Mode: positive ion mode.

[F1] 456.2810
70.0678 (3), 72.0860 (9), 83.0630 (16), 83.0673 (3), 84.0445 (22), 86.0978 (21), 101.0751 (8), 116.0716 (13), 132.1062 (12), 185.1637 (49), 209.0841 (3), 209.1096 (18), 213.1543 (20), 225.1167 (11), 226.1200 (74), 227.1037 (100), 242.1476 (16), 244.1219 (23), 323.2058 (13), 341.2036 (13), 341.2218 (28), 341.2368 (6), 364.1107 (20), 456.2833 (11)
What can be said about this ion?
C21H38N5O6+; most likely C21H37N5O6 as [M+H]+. No structure assigned. Likely class: Carboxylic acids and derivatives. RT 4.1 min.

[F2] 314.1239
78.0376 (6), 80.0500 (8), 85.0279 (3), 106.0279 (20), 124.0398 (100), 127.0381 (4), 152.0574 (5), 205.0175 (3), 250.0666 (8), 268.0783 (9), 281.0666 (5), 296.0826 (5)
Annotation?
C14H20NO7+; most likely C14H19NO7 as [M+H]+. No structure assigned. RT 4.9 min.
Ranked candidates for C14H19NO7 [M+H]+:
- CCOC1OC(COC(=O)c2cccnc2)C(O)C(O)C1O (in silico), p=17%
- not listed, p=83%

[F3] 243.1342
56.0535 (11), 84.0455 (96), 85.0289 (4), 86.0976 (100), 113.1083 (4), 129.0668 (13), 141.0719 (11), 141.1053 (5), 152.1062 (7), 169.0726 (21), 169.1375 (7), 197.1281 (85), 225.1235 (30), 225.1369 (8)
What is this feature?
C11H19N2O4+; most likely C11H18N2O4 as [M+H]+. No structure assigned. Likely class: Carboxylic acids and derivatives. RT 4.7 min.
Ranked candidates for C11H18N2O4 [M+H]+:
- 3-(5-butan-2-yl-3,6-dioxopiperazin-2-yl)propanoic acid, CCC(C)C1NC(=O)C(CCC(=O)O)NC1=O, p=4%
- PyroglutamylIsoleucine, CCC(C)C(NC(=O)C1CCC(=O)N1)C(=O)O, p=4%
- Pyroglutamylleucine, CC(C)CC(NC(=O)C1CCC(=O)N1)C(=O)O, p=4%
- not listed, p=88%

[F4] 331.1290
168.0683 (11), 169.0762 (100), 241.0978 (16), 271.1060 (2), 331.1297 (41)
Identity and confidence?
Composition C17H19N2O5+; not identified further. Another ion of the same compound would help confirm this. RT 4.2 min.

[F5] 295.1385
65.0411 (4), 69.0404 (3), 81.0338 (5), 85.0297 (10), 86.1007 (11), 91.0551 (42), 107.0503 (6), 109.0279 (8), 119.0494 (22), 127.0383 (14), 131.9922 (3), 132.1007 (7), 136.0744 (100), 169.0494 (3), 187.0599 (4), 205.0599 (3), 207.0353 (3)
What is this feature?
Composition C12H23O8+; not identified further. Another ion of the same compound would help confirm this. RT 4.6 min.

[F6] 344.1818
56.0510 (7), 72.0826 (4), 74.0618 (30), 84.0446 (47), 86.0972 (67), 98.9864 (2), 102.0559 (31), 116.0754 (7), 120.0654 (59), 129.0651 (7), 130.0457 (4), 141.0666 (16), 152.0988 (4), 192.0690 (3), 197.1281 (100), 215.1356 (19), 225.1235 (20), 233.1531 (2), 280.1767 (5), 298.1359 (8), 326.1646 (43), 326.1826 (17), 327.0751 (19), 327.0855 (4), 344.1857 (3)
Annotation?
Composition C15H26N3O6+; not identified further. RT 4.6 min.

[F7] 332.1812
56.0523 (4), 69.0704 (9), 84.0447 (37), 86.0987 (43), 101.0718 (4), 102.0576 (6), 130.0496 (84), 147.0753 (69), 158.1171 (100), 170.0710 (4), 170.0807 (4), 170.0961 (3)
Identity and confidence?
C14H26N3O6+; most likely C14H25N3O6 as [M+H]+. No structure assigned. RT 5.0 min.

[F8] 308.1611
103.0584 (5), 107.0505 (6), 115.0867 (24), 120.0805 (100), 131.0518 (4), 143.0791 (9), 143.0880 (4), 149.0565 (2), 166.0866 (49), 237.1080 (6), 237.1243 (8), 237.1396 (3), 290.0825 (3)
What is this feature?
C15H22N3O4+; most likely C15H21N3O4 as [M+H]+. No structure assigned. RT 4.4 min.

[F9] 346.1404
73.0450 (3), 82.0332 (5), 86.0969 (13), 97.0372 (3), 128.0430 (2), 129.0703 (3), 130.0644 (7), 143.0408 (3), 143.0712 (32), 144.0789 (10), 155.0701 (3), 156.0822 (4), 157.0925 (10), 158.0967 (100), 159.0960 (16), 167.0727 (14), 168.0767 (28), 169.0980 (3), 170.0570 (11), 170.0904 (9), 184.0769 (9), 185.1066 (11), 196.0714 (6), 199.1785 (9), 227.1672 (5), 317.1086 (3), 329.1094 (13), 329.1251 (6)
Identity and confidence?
C17H20N3O5+; most likely C17H19N3O5 as [M+H]+. No structure assigned. RT 4.7 min.
Ranked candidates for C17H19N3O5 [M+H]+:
- CC1NC(C(=O)NC(CC(=O)O)C(=O)O)Cc2c1[nH]c1ccccc21 (in silico), p=14%
- not listed, p=86%

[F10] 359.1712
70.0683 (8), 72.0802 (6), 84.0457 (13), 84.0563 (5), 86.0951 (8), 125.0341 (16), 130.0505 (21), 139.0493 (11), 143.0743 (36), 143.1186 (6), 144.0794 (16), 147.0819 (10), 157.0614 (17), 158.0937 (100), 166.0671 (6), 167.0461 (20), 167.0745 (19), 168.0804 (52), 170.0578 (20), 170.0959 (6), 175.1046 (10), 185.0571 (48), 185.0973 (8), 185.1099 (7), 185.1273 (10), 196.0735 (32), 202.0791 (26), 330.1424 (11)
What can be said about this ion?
C18H23N4O4+; most likely C18H22N4O4 as [M+H]+. No structure assigned. RT 4.4 min.
Ranked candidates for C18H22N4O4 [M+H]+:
- CC1NC(C(=O)NC(CCC(N)=O)C(=O)O)Cc2c1[nH]c1ccccc21 (in silico), p=18%
- not listed, p=82%

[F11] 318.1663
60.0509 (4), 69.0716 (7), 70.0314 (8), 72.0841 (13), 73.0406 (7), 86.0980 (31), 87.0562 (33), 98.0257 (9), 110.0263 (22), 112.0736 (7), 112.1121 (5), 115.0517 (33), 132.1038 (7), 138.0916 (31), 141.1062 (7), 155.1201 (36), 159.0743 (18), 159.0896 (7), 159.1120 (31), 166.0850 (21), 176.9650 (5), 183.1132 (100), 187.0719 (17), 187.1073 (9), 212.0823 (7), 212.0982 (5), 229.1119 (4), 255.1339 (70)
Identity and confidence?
C13H24N3O6+; most likely C13H23N3O6 as [M+H]+. No structure assigned. RT 5.1 min.

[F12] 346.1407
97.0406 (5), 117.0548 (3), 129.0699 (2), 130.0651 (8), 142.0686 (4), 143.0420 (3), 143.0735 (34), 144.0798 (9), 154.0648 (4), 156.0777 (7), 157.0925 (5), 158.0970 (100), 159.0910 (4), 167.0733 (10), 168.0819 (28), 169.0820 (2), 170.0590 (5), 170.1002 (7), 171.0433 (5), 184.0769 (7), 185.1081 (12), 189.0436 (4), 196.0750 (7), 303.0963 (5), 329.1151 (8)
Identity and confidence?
C17H20N3O5+; most likely C17H19N3O5 as [M+H]+. No structure assigned. Likely class: Carboxylic acids and derivatives. RT 4.1 min.
Ranked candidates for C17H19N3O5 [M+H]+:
- CC1NC(C(=O)NC(CC(=O)O)C(=O)O)Cc2c1[nH]c1ccccc21 (in silico), p=14%
- not listed, p=86%

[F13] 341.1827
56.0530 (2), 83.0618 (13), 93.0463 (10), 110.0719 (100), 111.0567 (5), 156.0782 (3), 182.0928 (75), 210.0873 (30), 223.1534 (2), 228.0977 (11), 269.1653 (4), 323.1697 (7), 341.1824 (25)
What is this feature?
C15H25N4O5+; most likely C15H24N4O5 as [M+H]+. No structure assigned. RT 4.1 min.
Ranked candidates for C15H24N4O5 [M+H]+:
- CC(C)CC(NC(=O)C(Cc1cnc[nH]1)NC(=O)C(C)O)C(=O)O (in silico), p=9%
- CCC(C)C(NC(=O)C(Cc1cnc[nH]1)NC(=O)C(C)O)C(=O)O (in silico), p=3%
- not listed, p=88%

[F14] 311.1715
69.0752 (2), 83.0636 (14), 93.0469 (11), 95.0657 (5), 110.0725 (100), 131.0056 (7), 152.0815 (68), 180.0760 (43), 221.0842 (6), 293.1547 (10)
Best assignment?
C14H23N4O4+; most likely C14H22N4O4 as [M+H]+. No structure assigned. RT 4.3 min.

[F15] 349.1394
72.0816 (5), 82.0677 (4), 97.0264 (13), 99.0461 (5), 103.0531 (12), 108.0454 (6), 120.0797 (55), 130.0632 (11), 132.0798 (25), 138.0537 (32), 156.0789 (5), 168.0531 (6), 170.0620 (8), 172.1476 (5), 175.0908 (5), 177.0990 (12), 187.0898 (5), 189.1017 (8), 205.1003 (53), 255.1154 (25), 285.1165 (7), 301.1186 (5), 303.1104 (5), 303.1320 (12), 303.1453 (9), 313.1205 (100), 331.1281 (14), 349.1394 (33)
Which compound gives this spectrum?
Composition C17H21N2O6+; not identified further. RT 4.2 min.

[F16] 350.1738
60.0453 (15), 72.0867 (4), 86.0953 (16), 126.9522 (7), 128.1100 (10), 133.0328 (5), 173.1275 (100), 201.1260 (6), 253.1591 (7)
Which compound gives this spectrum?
C14H28N3O5S+; most likely C14H27N3O5S as [M+H]+. No structure assigned. RT 5.2 min.
Ranked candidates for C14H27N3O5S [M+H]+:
- Ser-Ile-Met, CCC(C)C(NC(=O)C(N)CO)C(=O)NC(CCSC)C(=O)O, p=11%
- Ser-Leu-Met, CSCCC(NC(=O)C(CC(C)C)NC(=O)C(N)CO)C(=O)O, p=6%
- not listed, p=83%

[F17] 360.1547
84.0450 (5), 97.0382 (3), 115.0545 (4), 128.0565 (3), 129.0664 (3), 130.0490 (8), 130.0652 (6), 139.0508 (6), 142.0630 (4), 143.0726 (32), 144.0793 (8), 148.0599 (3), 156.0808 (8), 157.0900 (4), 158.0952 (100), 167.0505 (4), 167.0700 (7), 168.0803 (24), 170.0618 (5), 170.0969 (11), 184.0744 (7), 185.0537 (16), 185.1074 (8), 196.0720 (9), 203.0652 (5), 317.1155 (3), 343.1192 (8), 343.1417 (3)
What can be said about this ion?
C18H22N3O5+; most likely C18H21N3O5 as [M+H]+. No structure assigned. RT 5.0 min.
Ranked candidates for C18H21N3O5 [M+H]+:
- CC1NC(C(=O)NC(CCC(=O)O)C(=O)O)Cc2c1[nH]c1ccccc21 (in silico), p=10%
- not listed, p=90%

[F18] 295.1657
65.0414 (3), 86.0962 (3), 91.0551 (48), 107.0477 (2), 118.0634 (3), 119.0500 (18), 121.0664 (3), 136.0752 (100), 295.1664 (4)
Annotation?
Composition C15H23N2O4+; not identified further. RT 4.7 min.

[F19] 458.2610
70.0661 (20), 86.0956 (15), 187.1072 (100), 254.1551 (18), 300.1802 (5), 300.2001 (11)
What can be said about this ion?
Composition C20H36N5O7+; not identified further. Another ion of the same compound would help confirm this. RT 4.3 min.

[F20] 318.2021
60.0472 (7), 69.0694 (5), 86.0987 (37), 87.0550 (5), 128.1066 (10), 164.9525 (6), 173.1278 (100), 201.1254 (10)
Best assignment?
C14H28N3O5+; most likely C14H27N3O5 as [M+H]+. No structure assigned. RT 4.8 min.
Ranked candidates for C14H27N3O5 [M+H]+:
- Ser-Ile-Val, CCC(C)C(NC(=O)C(N)CO)C(=O)NC(C(=O)O)C(C)C, p=24%
- Ser-Leu-Val, CC(C)CC(NC(=O)C(N)CO)C(=O)NC(C(=O)O)C(C)C, p=11%
- not listed, p=65%

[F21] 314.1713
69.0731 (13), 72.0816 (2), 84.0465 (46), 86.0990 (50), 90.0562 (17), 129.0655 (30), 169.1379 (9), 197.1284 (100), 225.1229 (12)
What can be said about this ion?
Composition C14H24N3O5+; not identified further. RT 4.5 min.

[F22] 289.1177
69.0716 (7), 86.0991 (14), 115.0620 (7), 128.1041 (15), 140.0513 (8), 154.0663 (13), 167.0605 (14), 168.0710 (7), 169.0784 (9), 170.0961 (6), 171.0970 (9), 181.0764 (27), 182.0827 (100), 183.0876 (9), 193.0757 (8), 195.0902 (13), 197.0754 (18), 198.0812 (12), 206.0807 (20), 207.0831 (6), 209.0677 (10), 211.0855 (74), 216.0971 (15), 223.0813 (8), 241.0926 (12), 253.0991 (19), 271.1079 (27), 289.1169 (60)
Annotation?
C15H17N2O4+; most likely C15H16N2O4 as [M+H]+. No structure assigned. RT 4.2 min.
Ranked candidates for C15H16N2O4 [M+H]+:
- OCC(O)C(O)C(O)c1nccc2c1[nH]c1ccccc12 (in silico), p=15%
- not listed, p=85%

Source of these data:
Source given for the study: vinegar
Mass spectrometer: Agilent 5977B,  TripleTOF5600
Sample: material: commercial vinegar
Study: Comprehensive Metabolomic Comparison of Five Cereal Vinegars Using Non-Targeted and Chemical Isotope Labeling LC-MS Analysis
